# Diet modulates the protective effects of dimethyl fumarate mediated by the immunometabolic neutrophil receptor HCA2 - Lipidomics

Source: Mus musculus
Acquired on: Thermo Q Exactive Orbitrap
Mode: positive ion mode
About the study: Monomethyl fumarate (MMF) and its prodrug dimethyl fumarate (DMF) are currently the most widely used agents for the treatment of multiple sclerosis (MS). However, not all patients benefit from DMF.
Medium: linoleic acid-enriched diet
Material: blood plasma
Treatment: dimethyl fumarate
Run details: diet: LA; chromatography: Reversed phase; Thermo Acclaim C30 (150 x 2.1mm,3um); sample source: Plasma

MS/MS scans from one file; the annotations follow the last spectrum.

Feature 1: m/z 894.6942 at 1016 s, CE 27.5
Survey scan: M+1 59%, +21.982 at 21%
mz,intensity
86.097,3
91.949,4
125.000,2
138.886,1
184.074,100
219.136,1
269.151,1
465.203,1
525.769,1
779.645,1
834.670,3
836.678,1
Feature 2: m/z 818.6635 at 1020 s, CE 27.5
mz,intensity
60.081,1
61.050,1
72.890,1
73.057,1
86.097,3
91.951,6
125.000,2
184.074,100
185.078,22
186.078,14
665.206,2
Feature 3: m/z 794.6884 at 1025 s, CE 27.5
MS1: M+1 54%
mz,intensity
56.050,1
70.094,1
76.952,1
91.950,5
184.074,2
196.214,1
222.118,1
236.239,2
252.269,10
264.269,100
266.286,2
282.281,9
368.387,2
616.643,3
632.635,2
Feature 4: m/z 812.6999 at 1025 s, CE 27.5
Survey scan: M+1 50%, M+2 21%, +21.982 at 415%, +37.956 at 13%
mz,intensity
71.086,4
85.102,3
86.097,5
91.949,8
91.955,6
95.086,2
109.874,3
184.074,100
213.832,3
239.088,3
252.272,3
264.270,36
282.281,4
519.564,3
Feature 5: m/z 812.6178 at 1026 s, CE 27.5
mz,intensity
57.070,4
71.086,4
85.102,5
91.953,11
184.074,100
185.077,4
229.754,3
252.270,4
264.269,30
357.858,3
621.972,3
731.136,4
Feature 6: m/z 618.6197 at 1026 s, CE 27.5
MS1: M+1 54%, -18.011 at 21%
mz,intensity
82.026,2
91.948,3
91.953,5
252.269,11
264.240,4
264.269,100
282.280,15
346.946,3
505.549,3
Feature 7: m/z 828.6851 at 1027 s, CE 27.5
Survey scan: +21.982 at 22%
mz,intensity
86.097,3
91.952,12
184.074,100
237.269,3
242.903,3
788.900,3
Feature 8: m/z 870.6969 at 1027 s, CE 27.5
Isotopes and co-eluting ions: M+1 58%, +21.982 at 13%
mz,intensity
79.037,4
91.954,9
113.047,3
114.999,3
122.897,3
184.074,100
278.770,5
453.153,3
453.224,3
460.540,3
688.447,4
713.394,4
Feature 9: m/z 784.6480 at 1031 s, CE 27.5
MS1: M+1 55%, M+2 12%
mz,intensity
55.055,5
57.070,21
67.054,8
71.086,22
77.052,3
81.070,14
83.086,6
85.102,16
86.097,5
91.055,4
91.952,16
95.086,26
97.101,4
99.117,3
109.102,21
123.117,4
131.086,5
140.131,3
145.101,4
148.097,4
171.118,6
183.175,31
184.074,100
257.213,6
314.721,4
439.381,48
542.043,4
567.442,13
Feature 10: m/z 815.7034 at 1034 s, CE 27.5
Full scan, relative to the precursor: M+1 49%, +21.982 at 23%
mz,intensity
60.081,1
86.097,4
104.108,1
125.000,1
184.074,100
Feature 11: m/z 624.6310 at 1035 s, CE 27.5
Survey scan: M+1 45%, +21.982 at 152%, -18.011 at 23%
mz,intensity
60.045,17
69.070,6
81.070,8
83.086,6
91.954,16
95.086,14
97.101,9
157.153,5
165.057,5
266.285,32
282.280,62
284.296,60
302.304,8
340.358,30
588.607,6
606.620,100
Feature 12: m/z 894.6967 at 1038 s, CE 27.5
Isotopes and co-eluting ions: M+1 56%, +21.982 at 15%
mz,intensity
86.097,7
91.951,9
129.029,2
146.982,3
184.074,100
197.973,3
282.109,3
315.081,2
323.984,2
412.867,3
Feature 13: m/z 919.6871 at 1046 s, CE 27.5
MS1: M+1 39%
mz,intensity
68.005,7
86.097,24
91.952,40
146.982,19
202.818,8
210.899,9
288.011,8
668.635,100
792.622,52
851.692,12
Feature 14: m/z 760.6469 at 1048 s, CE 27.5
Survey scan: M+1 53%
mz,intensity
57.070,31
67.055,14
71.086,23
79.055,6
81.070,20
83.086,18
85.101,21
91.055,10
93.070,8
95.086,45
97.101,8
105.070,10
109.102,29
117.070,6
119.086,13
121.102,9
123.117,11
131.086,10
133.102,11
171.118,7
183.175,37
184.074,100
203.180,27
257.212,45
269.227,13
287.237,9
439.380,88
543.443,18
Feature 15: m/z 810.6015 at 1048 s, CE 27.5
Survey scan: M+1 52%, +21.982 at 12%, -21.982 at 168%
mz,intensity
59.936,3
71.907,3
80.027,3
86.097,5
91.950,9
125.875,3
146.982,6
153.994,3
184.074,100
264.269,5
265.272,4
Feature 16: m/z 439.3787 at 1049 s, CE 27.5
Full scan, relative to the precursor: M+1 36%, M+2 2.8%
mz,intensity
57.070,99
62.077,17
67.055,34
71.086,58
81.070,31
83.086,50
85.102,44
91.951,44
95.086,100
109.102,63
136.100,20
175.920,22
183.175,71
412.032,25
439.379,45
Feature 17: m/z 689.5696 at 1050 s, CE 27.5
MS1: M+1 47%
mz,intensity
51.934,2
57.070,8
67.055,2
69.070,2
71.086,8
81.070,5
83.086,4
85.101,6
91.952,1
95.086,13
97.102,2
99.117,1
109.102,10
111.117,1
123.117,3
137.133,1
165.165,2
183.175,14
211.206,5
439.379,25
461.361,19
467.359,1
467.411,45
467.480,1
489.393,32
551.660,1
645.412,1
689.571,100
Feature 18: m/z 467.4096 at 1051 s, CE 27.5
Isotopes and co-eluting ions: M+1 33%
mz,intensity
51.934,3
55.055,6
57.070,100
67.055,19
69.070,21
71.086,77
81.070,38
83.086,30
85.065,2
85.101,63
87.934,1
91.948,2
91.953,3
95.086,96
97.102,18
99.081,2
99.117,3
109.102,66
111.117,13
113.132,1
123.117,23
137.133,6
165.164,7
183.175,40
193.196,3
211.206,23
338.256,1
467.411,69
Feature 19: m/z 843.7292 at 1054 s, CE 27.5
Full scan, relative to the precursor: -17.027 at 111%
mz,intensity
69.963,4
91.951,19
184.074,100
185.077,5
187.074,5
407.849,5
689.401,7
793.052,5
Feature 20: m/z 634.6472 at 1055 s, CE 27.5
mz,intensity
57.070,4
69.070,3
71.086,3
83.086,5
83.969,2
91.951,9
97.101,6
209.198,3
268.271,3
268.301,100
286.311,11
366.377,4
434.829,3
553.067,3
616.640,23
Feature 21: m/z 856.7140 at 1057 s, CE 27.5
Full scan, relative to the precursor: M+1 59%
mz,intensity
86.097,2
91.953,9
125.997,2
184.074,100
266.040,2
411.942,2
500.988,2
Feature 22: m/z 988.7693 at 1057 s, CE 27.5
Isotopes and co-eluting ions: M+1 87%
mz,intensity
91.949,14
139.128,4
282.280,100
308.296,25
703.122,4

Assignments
1 (894.6942): Fragments are those of a phosphatidylcholine. Mass fits PC 44:4, C52H96NO8P, as [M+H]+.
Annotated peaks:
- 184.074 = C5H15NO4P+
2 (818.6635): Ion C46H93NO8P+, likely [M+H]+ of C46H92NO8P; structure open. Likely class: Glycerophospholipids.
Annotated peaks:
- 184.074 = C5H15NO4P+
3 (794.6884): Ion C48H92NO7+, likely [M+H-H2O]+ of C48H93NO8; structure open. Likely class: Sphingolipids.
Annotated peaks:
- 252.269 = C17H34N+
- 264.269 = C18H34N+
- 282.281 = C18H36NO+
4 (812.6999): HexCer 18:1;O2/24:0, C48H93NO8, [M+H]+; hexosylceramide by its class-specific fragments.
Annotated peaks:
- 71.086 = C5H11+
- 264.270 = C18H34N+
- 282.281 = C18H36NO+
5 (812.6178): [M+H]+ of PC 38:3, C46H86NO8P. (p = 0.97).
Annotated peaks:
- 57.070 = C4H9+
- 71.086 = C5H11+
- 85.102 = C6H13+
- 184.074 = C5H15NO4P+
- 264.269 = C18H34N+
6 (618.6197): [M+H-H2O]+ of Cer 18:1;O2/23:0, C41H81NO3 (rule-based lipid annotation).
Annotated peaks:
- 252.269 = C17H34N+
- 264.269 = C18H34N+
- 282.280 = C18H36NO+
7 (828.6851): Level 3: PC O-40:2 | C48H94NO7P | [M+H]+.
Annotated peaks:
- 184.074 = C5H15NO4P+
8 (870.6969): phosphatidylcholine; PC 42:2; C50H96NO8P; [M+H]+.
Annotated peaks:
- 184.074 = C5H15NO4P+
9 (784.6480): Level 3: TG 46:6 | C49H82O6 | [M+NH4]+.
Annotated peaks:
- 55.055 = C4H7+
- 57.070 = C4H9+
- 67.054 = C5H7+
- 71.086 = C5H11+
- 81.070 = C6H9+
- 83.086 = C6H11+
- 85.102 = C6H13+
- 91.055 = C7H7+
- 95.086 = C7H11+
- 97.101 = C7H13+
- 109.102 = C8H13+
- 131.086 = C10H11+
- 145.101 = C11H13+
- 148.097 = C6H14NO3+
- 171.118 = C13H15+
- 183.175 = C12H23O+
- 257.213 = C15H29O3+
- 439.381 = C27H51O4+
- 567.442 = C37H59O4+
10 (815.7034): Lipid: SM 42:1;O2 (C47H95N2O6P, [M+H]+). Sum composition; the individual chains are not resolved.
Annotated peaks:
- 86.097 = C5H12N+
- 184.074 = C5H15NO4P+
11 (624.6310): Level 3: C40H81NO3 | [M+H]+ | Cer 40:0;O2 or isomer. Sum composition; the individual chains are not resolved. Belongs to ceramide.
Annotated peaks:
- 95.086 = C7H11+
- 97.101 = C7H13+
- 266.285 = C18H36N+
- 284.296 = C18H38NO+
- 302.304 = C18H40NO2+
- 340.358 = C22H46NO+
- 588.607 = C40H78NO+ (loss of 2 H2O)
- 606.620 = C40H80NO2+ (loss of H2O)
12 (894.6967): Ion C52H97NO8P+, likely [M+H]+ of C52H96NO8P; structure open. Likely class: Glycerophospholipids. (p = 0.95).
Annotated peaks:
- 86.097 = C5H12N+
- 184.074 = C5H15NO4P+
13 (919.6871): No annotation.
14 (760.6469): Lipid: TG 44:4 (C47H82O6, [M+NH4]+).
Annotated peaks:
- 57.070 = C4H9+
- 67.055 = C5H7+
- 71.086 = C5H11+
- 79.055 = C6H7+
- 81.070 = C6H9+
- 83.086 = C6H11+
- 85.101 = C6H13+
- 91.055 = C7H7+
- 93.070 = C7H9+
- 95.086 = C7H11+
- 97.101 = C7H13+
- 105.070 = C8H9+
- 109.102 = C8H13+
- 117.070 = C9H9+
- 119.086 = C9H11+
- 121.102 = C9H13+
- 123.117 = C9H15+
- 131.086 = C10H11+
- 133.102 = C10H13+
- 171.118 = C13H15+
- 183.175 = C12H23O+
- 203.180 = C15H23+
- 257.212 = C15H29O3+
- 269.227 = C20H29+
- 287.237 = C20H31O+
- 439.380 = C27H51O4+
- 543.443 = C35H59O4+
15 (810.6015): Ion C46H85NO8P+, likely [M+H]+ of C46H84NO8P; structure open. Likely class: Glycerophospholipids. (p = 0.97).
Annotated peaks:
- 86.097 = C5H12N+
- 184.074 = C5H15NO4P+
- 264.269 = C18H34N+
16 (439.3787): Ion C27H51O4+, likely [M+H-H2O]+ of C27H52O5; structure open. Likely class: Glycerolipids.
Annotated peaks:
- 57.070 = C4H9+
- 67.055 = C5H7+
- 71.086 = C5H11+
- 81.070 = C6H9+
- 83.086 = C6H11+
- 85.102 = C6H13+
- 95.086 = C7H11+
- 109.102 = C8H13+
- 183.175 = C12H23O+
- 439.379 = C27H51O4+ precursor
17 (689.5696): Tentative composition C41H78NaO6+.
Annotated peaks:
- 57.070 = C4H9+
- 67.055 = C5H7+
- 71.086 = C5H11+
- 81.070 = C6H9+
- 83.086 = C6H11+
- 85.101 = C6H13+
- 95.086 = C7H11+
- 97.102 = C7H13+
- 109.102 = C8H13+
- 123.117 = C9H15+
- 165.165 = C12H21+
- 183.175 = C12H23O+
- 211.206 = C14H27O+
- 461.361 = C27H50NaO4+
- 489.393 = C29H54NaO4+
- 689.571 = C41H78NaO6+ precursor
18 (467.4096): Tentative composition C29H55O4+.
Annotated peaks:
- 55.055 = C4H7+
- 57.070 = C4H9+
- 67.055 = C5H7+
- 69.070 = C5H9+
- 71.086 = C5H11+
- 81.070 = C6H9+
- 83.086 = C6H11+
- 85.101 = C6H13+
- 95.086 = C7H11+
- 97.102 = C7H13+
- 109.102 = C8H13+
- 111.117 = C8H15+
- 123.117 = C9H15+
- 137.133 = C10H17+
- 165.164 = C12H21+
- 183.175 = C12H23O+
- 211.206 = C14H27O+
- 467.411 = C29H55O4+ precursor
19 (843.7292): SM 44:1;O2, C49H99N2O6P, [M+H]+; sphingomyelin by its class-specific fragments.
Annotated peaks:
- 184.074 = C5H15NO4P+
- 187.074 = C5H16O5P+
20 (634.6472): Ion formula C42H84NO2+; adduct and structure open.
Annotated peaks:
- 57.070 = C4H9+
- 83.086 = C6H11+
- 97.101 = C7H13+
- 268.301 = C18H38N+
- 286.311 = C18H40NO+
- 366.377 = C24H48NO+
- 616.640 = C42H82NO+ (loss of H2O)
21 (856.7140): [M+H]+ of PC O-42:2, C50H98NO7P (rule-based lipid annotation).
Annotated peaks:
- 184.074 = C5H15NO4P+
22 (988.7693): Not annotated.
